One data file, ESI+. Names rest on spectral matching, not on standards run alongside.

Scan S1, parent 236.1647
96.0808,2 (C6H10N+);
105.0699,2 (C8H9+);
114.0914,4 (C6H12NO+);
119.0856,2 (C9H11+);
152.1071,2 (C9H14NO+);
164.1070,1 (C10H14NO+);
176.1069,2 (C11H14NO+);
190.1224,2 (C12H16NO+);
190.1589,1 (C13H20N+);
194.1539,1 (C12H20NO+);
204.1021,18;
208.1696,1 (C13H22NO+);
218.0825,1;
218.1184,2;
218.1541,25 (C14H20NO+);
236.1646,100 (C14H22NO2+ precursor)
Ion formula C14H22NO2+; adduct and structure open. Retention 4.0 min.

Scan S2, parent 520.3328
87.0442,8 (C4H7O2+);
89.0599,100 (C4H9O2+);
133.0861,73 (C6H13O3+);
177.1124,23 (C8H17O4+);
459.2806,21
Formula C22H46O12, ion [M+NH4]+. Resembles undecaethylene glycol (C(COCCOCCO)OCCOCCOCCOCCOCCOCCOCCOCCO) but not peak for peak; possibly an isomer. Class: Organic oxygen compounds > Organooxygen compounds. Retention 4.1 min.

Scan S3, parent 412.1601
95.0493,26 (C6H7O+);
189.0909,30 (C12H13O2+);
241.1228,26 (C16H17O2+);
243.1019,29 (C15H15O3+);
257.1174,27 (C16H17O3+);
269.1172,24 (C17H17O3+);
285.1126,33 (C17H17O4+);
303.1241,33;
313.1072,44 (C18H17O5+);
313.1437,31;
330.1386,39;
331.1178,73 (C18H19O6+);
331.1549,46;
334.1299,27;
335.1126,24 (C17H19O7+);
341.1392,28;
348.1480,36;
349.1292,66 (C18H21O7+);
359.1122,55 (C19H19O7+);
359.1500,62;
362.1242,27 (C18H20NO7+);
376.1405,48 (C19H22NO7+);
377.1237,100 (C19H21O8+);
377.1612,50;
380.1330,25;
394.1496,97 (C19H24NO8+);
395.1291,78;
412.1592,51 (C19H26NO9+ precursor)
Ion formula C19H26NO9+; adduct and structure open. Retention 4.2 min.

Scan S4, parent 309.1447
84.0446,15 (C4H6NO+);
120.0809,100 (C8H10N+);
121.0648,10 (C8H9O+);
133.1012,14 (C10H13+);
135.1169,7 (C10H15+);
145.1012,8 (C11H13+);
157.1011,8 (C12H13+);
161.0963,10 (C11H13O+);
163.0755,8 (C10H11O2+);
173.0962,7 (C12H13O+);
175.1116,9 (C12H15O+);
180.1020,61 (C10H14NO2+);
186.0911,7 (C12H12NO+);
189.0905,8 (C12H13O2+);
192.1020,10 (C11H14NO2+);
203.1064,15 (C13H15O2+);
217.1230,7 (C14H17O2+);
245.1159,15;
250.1075,14 (C13H16NO4+);
263.1311,11;
273.1151,9;
277.1193,12 (C14H17N2O4+);
277.1554,9;
291.1317,32;
291.1702,36;
292.1184,15 (C15H18NO5+);
292.1545,11;
309.1448,54 (C15H21N2O5+ precursor)
Ion C15H21N2O5+, likely [M+H]+ of C15H20N2O5; structure open. Likely class: Carboxylic acids and derivatives. Retention 4.2 min.
Possible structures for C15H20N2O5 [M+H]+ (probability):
- COC(=O)C(Cc1ccccc1)NC(=O)CCC(N)C(=O)O (in silico) 10%
- not listed 90%

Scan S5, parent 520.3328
87.0442,9 (C4H7O2+);
89.0598,100 (C4H9O2+ (*CCOCCO));
133.0860,69 (C6H13O3+ (*CCOCCOCCO));
177.1122,20 (C8H17O4+ (*CCOCCOCCOCCO));
503.3066,9 (C22H47O12+)
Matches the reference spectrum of undecaethylene glycol. Formula C22H46O12, ion [M+NH4]+, structure C(COCCOCCOCCOCCOCCOCCOCCOCCOCCO)OCCO. Retention 4.3 min.

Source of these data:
Source given for the study: environmental samples
MS platform: Q Exactive
Study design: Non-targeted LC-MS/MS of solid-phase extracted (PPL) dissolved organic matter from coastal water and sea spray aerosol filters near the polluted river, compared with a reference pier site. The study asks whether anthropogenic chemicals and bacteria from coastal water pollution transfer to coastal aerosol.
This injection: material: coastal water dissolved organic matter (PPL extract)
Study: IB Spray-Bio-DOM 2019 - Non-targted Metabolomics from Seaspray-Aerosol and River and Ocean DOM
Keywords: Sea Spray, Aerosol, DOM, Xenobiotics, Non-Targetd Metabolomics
